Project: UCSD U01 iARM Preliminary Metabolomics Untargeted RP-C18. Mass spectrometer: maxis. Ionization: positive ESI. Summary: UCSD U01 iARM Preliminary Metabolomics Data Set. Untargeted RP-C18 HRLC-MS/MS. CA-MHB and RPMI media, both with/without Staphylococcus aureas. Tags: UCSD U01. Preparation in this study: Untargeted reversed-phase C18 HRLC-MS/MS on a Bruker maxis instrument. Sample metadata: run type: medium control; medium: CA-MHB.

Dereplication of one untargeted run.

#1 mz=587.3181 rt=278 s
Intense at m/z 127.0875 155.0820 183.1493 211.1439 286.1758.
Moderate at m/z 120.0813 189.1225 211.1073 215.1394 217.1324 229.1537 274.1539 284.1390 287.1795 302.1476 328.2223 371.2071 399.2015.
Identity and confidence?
Likely formula C29H42N6O7 ([M+H]+, ion C29H43N6O7+). Class: Polypeptides.
Peak assignments: 120.0813 C8H10N+ | 127.0875 C6H11N2O+ | 155.0820 C7H11N2O2+ | 183.1493 C10H19N2O+ | 211.1073 C10H15N2O3+ | 211.1439 C11H19N2O2+ | 215.1394 C10H19N2O3+ | 229.1537 C11H21N2O3+
Structure candidates for C29H42N6O7 [M+H]+, most likely first: CC(C)CC(NC(=O)C1CCCN1C(=O)C(Cc1ccccc1)NC(=O)C1CCCN1C(=O)CN)C(=O)NCC(=O)O (in silico) 13% | CCC(C)C(NC(=O)C1CCCN1C(=O)C(Cc1ccccc1)NC(=O)C1CCCN1C(=O)CN)C(=O)NCC(=O)O (in silico) 6% | something else 81%

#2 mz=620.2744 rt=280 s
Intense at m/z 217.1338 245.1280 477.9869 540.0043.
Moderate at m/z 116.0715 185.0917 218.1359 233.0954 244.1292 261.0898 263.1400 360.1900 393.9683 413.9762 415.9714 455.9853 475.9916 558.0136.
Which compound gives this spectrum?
Likely formula C29H41N5O8S ([M+H]+, ion C29H42N5O8S+). Class: Polypeptides.
Peak assignments: 116.0715 C5H10NO2+ | 185.0917 C8H13N2O3+ | 217.1338 C13H17N2O+ | 244.1292 C10H18N3O4+ | 263.1400 C14H19N2O3+
Structure candidates for C29H41N5O8S [M+H]+, most likely first: CSCCC(NC(=O)C(N)CCC(=O)O)C(=O)N1CCCC1C(=O)NC(Cc1ccccc1)C(=O)N1CCCC1C(=O)O (in silico) 23% | something else 77%

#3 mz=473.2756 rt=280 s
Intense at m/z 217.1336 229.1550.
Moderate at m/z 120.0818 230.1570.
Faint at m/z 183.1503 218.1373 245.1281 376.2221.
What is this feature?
Likely formula C25H36N4O5 ([M+H]+, ion C25H37N4O5+).
Peak assignments: 120.0818 C8H10N+ | 183.1503 C10H19N2O+ | 217.1336 C13H17N2O+ | 229.1550 C11H21N2O3+ | 376.2221 C20H30N3O4+ (C5H7NO lost)
Structure candidates for C25H36N4O5 [M+H]+, most likely first: CCC(C)C(NC(=O)C1CCCN1C(=O)C(Cc1ccccc1)NC(=O)C1CCCN1)C(=O)O (in silico) 19% | CC(C)CC(NC(=O)C1CCCN1C(=O)C(Cc1ccccc1)NC(=O)C1CCCN1)C(=O)O (in silico) 3% | something else 78%

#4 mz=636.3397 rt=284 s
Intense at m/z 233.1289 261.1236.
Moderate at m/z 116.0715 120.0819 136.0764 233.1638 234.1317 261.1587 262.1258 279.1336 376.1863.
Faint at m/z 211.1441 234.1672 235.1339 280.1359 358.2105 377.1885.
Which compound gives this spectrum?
Likely formula C34H45N5O7 ([M+H]+, ion C34H46N5O7+).
Peak assignments: 116.0715 C5H10NO2+ | 120.0819 C8H10N+ | 136.0764 C8H10NO+ | 233.1289 C13H17N2O2+ | 261.1236 C14H17N2O3+
Structure candidates for C34H45N5O7 [M+H]+, most likely first: CCC(C)C(NC(=O)C(N)Cc1ccccc1)C(=O)N1CCCC1C(=O)NC(Cc1ccc(O)cc1)C(=O)N1CCCC1C(=O)O (in silico) 7% | CC(C)CC(NC(=O)C(N)Cc1ccccc1)C(=O)N1CCCC1C(=O)NC(Cc1ccc(O)cc1)C(=O)N1CCCC1C(=O)O (in silico) 5% | something else 88%

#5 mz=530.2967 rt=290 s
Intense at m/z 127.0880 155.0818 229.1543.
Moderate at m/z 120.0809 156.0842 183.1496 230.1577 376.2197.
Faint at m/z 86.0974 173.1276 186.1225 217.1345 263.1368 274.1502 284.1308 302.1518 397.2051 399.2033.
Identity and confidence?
Likely formula C27H39N5O6 ([M+H]+, ion C27H40N5O6+). Class: Polypeptides.
Peak assignments: 86.0974 C5H12N+ | 120.0809 C8H10N+ | 127.0880 C6H11N2O+ | 155.0818 C7H11N2O2+ | 183.1496 C10H19N2O+ | 186.1225 C8H16N3O2+ | 217.1345 C13H17N2O+ | 229.1543 C11H21N2O3+ | 263.1368 C9H19N4O5+ | 274.1502 C10H20N5O4+ | 284.1308 C17H18NO3+ | 302.1518 C16H20N3O3+ | 376.2197 C15H30N5O6+ | 399.2033 C21H27N4O4+
Structure candidates for C27H39N5O6 [M+H]+, most likely first: CCC(C)C(NC(=O)C1CCCN1C(=O)C(Cc1ccccc1)NC(=O)C1CCCN1C(=O)CN)C(=O)O 49% | CC(C)CC(NC(=O)C1CCCN1C(=O)C(Cc1ccccc1)NC(=O)C1CCCN1C(=O)CN)C(=O)O 21% | something else 30%

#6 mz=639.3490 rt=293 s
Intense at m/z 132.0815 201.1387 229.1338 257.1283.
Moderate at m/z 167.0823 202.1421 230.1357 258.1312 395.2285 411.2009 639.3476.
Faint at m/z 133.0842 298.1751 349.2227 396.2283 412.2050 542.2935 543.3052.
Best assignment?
Likely formula C33H46N6O7 ([M+H]+, ion C33H47N6O7+).
Peak assignments: 132.0815 C9H10N+ | 167.0823 C8H11N2O2+ | 201.1387 C13H17N2+ | 229.1338 C14H17N2O+ | 639.3476 C33H47N6O7+ (precursor)

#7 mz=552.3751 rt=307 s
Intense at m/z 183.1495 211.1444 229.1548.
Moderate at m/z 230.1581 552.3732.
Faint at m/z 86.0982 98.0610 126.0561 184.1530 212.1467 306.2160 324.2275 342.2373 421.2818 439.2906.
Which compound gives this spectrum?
Likely formula C28H49N5O6 ([M+H]+, ion C28H50N5O6+).
Peak assignments: 183.1495 C10H19N2O+ | 211.1444 C11H19N2O2+ | 229.1548 C11H21N2O3+ | 552.3732 C28H50N5O6+ (precursor)
Structure candidates for C28H49N5O6 [M+H]+, most likely first: CC(C)CC(N)C(=O)N1CCCC1C(=O)NC(CC(C)C)C(=O)N1CCCC1C(=O)NC(CC(C)C)C(=O)O 33% | CCC(C)C(N)C(=O)N1CCCC1C(=O)NC(C(=O)N1CCCC1C(=O)NC(C(=O)O)C(C)CC)C(C)CC (in silico) 10% | something else 57%

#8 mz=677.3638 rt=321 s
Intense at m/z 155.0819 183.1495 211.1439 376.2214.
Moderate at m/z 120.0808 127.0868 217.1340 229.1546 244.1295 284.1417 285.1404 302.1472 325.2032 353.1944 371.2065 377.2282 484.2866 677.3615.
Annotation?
Likely formula C36H48N6O7 ([M+H]+, ion C36H49N6O7+). Class: Polypeptides.
Peak assignments: 120.0808 C8H10N+ | 127.0868 C6H11N2O+ | 155.0819 C7H11N2O2+ | 183.1495 C10H19N2O+ | 211.1439 C11H19N2O2+ | 217.1340 C13H17N2O+ | 229.1546 C11H21N2O3+ | 244.1295 C10H18N3O4+ | 302.1472 C11H20N5O5+ | 677.3615 C36H49N6O7+ (precursor)

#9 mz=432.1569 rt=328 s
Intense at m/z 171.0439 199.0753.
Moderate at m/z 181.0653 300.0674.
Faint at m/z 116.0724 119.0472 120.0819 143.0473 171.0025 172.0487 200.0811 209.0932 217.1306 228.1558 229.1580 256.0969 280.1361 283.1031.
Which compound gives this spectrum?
Ion formula C21H26N3O5S+; adduct and structure open.
Peak assignments: 116.0724 C5H10NO2+ | 119.0472 C3H7N2O3+ | 120.0819 C8H10N+ | 143.0473 C5H7N2O3+ | 209.0932 C10H13N2O3+ | 283.1031 C14H19O4S+
Structure candidates for C21H22N2O5S [M+NH4]+, most likely first: nafcillin, CCOc1ccc2ccccc2c1C(O)=NC1C(=O)N2C1SC(C)(C)C2C(=O)O 30% | something else 70%

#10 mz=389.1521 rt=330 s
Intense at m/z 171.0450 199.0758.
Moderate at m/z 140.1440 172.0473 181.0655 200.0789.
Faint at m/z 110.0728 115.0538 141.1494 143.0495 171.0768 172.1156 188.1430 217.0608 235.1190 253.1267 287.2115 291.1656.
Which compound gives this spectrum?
Likely formula C20H24N2O4S ([M+H]+, ion C20H25N2O4S+). Class: Naphthalenes.
Peak assignments: 140.1440 C9H18N+ | 143.0495 C10H7O+ | 188.1430 C13H18N+ | 217.0608 C11H9N2O3+
Structure candidates for C20H24N2O4S [M+H]+, most likely first: CCOc1ccc2ccccc2c1C(=O)N1CCN(S(=O)(=O)C2CC2)CC1 48% | CCOc1ccc2ccccc2c1C(=O)NCC1NC(C(=O)O)C(C)(C)S1 18% | C=CS(=O)(=O)NCC1CCN(C(=O)c2c(OCC)ccc3ccccc23)C1 7% | something else 27%

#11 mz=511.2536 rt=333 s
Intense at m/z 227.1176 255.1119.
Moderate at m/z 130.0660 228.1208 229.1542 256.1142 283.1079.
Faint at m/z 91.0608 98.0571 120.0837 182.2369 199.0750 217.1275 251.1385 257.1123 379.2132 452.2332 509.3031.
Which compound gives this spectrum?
Likely formula C27H34N4O6 ([M+H]+, ion C27H35N4O6+).
Peak assignments: 130.0660 C9H8N+ | 227.1176 C14H15N2O+ | 229.1542 C11H21N2O3+ | 257.1123 C11H17N2O5+

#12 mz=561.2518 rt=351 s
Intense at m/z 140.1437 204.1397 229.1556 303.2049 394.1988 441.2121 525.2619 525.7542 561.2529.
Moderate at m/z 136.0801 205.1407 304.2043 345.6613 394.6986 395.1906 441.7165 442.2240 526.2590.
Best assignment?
Level 4: C33H34F2N2O4 | [M+H]+.
Peak assignments: 140.1437 C9H18N+ | 229.1556 C11H21N2O3+ | 303.2049 C18H27N2O2+ | 561.2529 C33H35F2N2O4+ (precursor)

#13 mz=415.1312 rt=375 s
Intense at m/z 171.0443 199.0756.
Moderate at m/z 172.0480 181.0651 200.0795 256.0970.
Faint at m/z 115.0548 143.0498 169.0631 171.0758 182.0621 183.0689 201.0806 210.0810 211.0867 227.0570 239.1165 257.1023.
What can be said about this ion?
C21H22N2O5S, seen as [M+H]+. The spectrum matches nafcillin, CCOc1ccc2ccccc2c1C(=O)NC1C(=O)N2C1SC(C)(C)C2C(=O)O (MSI level 2). Belongs to Carboxylic acids and derivatives.
Peak assignments: 115.0548 C9H7+ | 143.0498 C10H7O+ | 210.0810 C7H16NO4S+ | 211.0867 C13H11N2O+ | 256.0970 C15H14NO3+

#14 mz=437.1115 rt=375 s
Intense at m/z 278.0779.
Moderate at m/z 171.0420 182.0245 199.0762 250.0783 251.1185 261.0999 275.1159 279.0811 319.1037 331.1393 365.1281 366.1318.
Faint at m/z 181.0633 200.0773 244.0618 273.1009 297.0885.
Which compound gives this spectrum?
Ion formula C21H22N2NaO5S+; adduct and structure open.
Peak assignments: 261.0999 C15H14N2NaO+ | 278.0779 C15H13NNaO3+ | 365.1281 C19H22N2NaO2S+ (C2O3 lost)

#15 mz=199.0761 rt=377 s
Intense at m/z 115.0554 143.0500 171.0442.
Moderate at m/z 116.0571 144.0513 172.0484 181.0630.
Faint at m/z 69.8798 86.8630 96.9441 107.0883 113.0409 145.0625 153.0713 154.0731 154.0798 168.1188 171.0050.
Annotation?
Ion formula C13H11O2+; adduct and structure open.
Peak assignments: 113.0409 C9H5+ (C4H6O2 lost) | 115.0554 C9H7+ (C4H4O2 lost) | 143.0500 C10H7O+ (C3H4O lost) | 171.0442 C11H7O2+ (C2H4 lost)
Structure candidates for C13H12O3 [M+H-H2O]+, most likely first: 2-ethoxynaphthalene-1-carboxylic acid, CCOc1ccc2ccccc2c1C(=O)O 43% | 1-ethoxynaphthalene-2-carboxylic acid, CCOc1c(C(=O)O)ccc2ccccc12 5% | something else 52%

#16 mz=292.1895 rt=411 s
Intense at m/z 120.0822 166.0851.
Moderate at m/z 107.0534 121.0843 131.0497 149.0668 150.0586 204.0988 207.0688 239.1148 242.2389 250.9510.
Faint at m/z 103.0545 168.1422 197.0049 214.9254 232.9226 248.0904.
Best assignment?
Likely formula C17H25NO3 ([M+H]+, ion C17H26NO3+). Class: Carboxylic acids and derivatives.
Peak assignments: 103.0545 C8H7+ | 120.0822 C8H10N+ | 131.0497 C9H7O+ | 166.0851 C9H12NO2+
Structure candidates for C17H25NO3 [M+H]+, most likely first: Phe-C8:0, CCCCCCCC(=O)NC(Cc1ccccc1)C(=O)O 30% | CCCC(C)CCC(=O)NC(Cc1ccccc1)C(=O)O (in silico) 3% | something else 67%

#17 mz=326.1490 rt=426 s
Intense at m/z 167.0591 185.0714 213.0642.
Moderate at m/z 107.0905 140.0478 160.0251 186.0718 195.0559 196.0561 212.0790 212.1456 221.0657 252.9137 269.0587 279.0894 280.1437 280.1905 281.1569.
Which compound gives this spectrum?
Likely formula C18H19N3O3 ([M+H]+, ion C18H20N3O3+).
Peak assignments: 185.0714 C11H9N2O+ | 195.0559 C12H7N2O+ | 212.1456 C15H18N+ | 213.0642 C12H9N2O2+ | 280.1437 C17H18N3O+ (CH2O2 lost)

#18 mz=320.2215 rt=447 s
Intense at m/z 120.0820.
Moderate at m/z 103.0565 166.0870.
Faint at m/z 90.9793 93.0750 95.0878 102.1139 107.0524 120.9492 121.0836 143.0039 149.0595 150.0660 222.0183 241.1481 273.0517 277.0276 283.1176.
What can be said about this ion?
Likely formula C19H29NO3 ([M+H]+, ion C19H30NO3+). Class: Carboxylic acids and derivatives.
Peak assignments: 120.0820 C8H10N+ | 149.0595 C9H9O2+ | 166.0870 C9H12NO2+
Structure candidates for C19H29NO3 [M+H]+, most likely first: Phe-C10:0, CCCCCCCCCC(=O)NC(Cc1ccccc1)C(=O)O 30% | 2-(3,7-dimethyloctanoylamino)-3-phenylpropanoic acid, CC(C)CCCC(C)CC(=O)NC(Cc1ccccc1)C(=O)O 8% | something else 62%

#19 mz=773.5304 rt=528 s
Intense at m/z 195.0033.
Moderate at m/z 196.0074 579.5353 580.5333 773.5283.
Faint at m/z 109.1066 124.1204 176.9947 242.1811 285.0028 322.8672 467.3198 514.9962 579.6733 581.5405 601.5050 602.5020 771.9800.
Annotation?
Best ion formula, uncertain: C40H79NaO10P+. Class: Glycerophospholipids.
Peak assignments: 195.0033 C3H9NaO6P+ | 773.5283 C40H79NaO10P+ (precursor)

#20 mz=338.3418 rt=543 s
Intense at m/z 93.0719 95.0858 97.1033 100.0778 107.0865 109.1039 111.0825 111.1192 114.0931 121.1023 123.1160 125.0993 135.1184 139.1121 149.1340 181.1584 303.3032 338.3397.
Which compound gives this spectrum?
Lipid FA 22:1 amide (C22H43NO, [M+H]+); chains and positions are not fixed.
Peak assignments: 93.0719 C7H9+ | 95.0858 C7H11+ | 97.1033 C7H13+ | 100.0778 C5H10NO+ | 107.0865 C8H11+ | 111.0825 C7H11O+ | 114.0931 C6H12NO+ | 121.1023 C9H13+ | 123.1160 C9H15+ | 135.1184 C10H15+ | 139.1121 C9H15O+ | 149.1340 C11H17+ | 181.1584 C12H21O+ | 303.3032 C22H39+ (H2O + NH3 lost) | 338.3397 C22H44NO+ (precursor)

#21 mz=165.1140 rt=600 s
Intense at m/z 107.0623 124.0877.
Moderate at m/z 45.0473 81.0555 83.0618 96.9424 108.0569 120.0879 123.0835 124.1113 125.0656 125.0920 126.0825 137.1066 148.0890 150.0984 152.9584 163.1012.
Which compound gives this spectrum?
Ion formula C8H13N4+; adduct and structure open.
Peak assignments: 83.0618 C4H7N2+ (C4H6N2 lost) | 107.0623 C6H7N2+ (C2H6N2 lost) | 108.0569 C5H6N3+ (C3H7N lost) | 124.0877 C6H10N3+ (C2H3N lost) | 148.0890 C8H10N3+ (NH3 lost)
